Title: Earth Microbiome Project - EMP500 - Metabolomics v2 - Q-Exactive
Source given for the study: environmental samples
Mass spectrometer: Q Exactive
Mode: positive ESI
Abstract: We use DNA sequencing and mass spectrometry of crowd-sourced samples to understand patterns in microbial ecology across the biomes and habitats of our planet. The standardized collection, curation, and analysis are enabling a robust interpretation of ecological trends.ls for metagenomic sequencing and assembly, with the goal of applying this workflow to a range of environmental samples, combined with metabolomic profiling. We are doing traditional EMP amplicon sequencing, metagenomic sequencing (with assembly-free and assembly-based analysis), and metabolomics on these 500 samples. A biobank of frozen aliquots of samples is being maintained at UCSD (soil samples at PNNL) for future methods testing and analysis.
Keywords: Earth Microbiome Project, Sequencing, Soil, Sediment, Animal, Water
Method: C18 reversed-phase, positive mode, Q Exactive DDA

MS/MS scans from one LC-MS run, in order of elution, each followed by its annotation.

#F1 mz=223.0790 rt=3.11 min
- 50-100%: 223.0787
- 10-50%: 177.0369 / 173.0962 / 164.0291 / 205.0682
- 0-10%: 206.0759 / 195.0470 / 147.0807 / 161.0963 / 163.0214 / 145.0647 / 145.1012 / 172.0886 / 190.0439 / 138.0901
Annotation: Composition C12H15O2S+; not identified further. Confidence 0.99.
Peak assignments: 145.0647 C10H9O+ (loss of C2H6OS); 145.1012 C11H13+ (loss of CH2O2S); 147.0807 C10H11O+ (loss of C2H4OS); 161.0963 C11H13O+ (loss of CH2OS); 163.0214 C9H7OS+ (loss of C3H8O); 164.0291 C9H8OS+•; 173.0962 C12H13O+ (loss of H2OS); 177.0369 C10H9OS+ (loss of C2H6O); 195.0470 C10H11O2S+ (loss of C2H4); 205.0682 C12H13OS+ (loss of H2O); 206.0759 C12H14OS+•; 223.0787 C12H15O2S+ (precursor)

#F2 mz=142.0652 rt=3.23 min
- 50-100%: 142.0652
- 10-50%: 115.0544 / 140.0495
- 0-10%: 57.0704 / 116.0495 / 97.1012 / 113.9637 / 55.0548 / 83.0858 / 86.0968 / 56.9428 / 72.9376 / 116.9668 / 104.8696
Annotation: Ion C10H8N+, likely [M+H]+ of C10H7N; structure open. Confidence 0.94.
Peak assignments: 115.0544 C9H7+ (loss of HCN); 116.0495 C8H6N+ (loss of C2H2); 142.0652 C10H8N+ (precursor)

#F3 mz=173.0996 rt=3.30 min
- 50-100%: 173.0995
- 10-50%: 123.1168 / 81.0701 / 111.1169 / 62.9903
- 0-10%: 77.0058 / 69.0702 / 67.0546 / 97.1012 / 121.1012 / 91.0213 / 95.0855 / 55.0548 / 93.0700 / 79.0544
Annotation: Composition C9H17OS+; not identified further. Confidence 0.99.
Peak assignments: 55.0548 C4H7+ (loss of C5H10OS); 62.9903 CH3OS+ (loss of C8H14); 67.0546 C5H7+ (loss of C4H10OS); 69.0702 C5H9+ (loss of C4H8OS); 77.0058 C2H5OS+ (loss of C7H12); 81.0701 C6H9+ (loss of C3H8OS); 91.0213 C3H7OS+ (loss of C6H10); 93.0700 C7H9+ (loss of C2H8OS); 95.0855 C7H11+ (loss of C2H6OS); 97.1012 C7H13+ (loss of C2H4OS); 111.1169 C8H15+ (loss of CH2OS); 121.1012 C9H13+ (loss of H4OS); 123.1168 C9H15+ (loss of H2OS); 173.0995 C9H17OS+ (precursor)
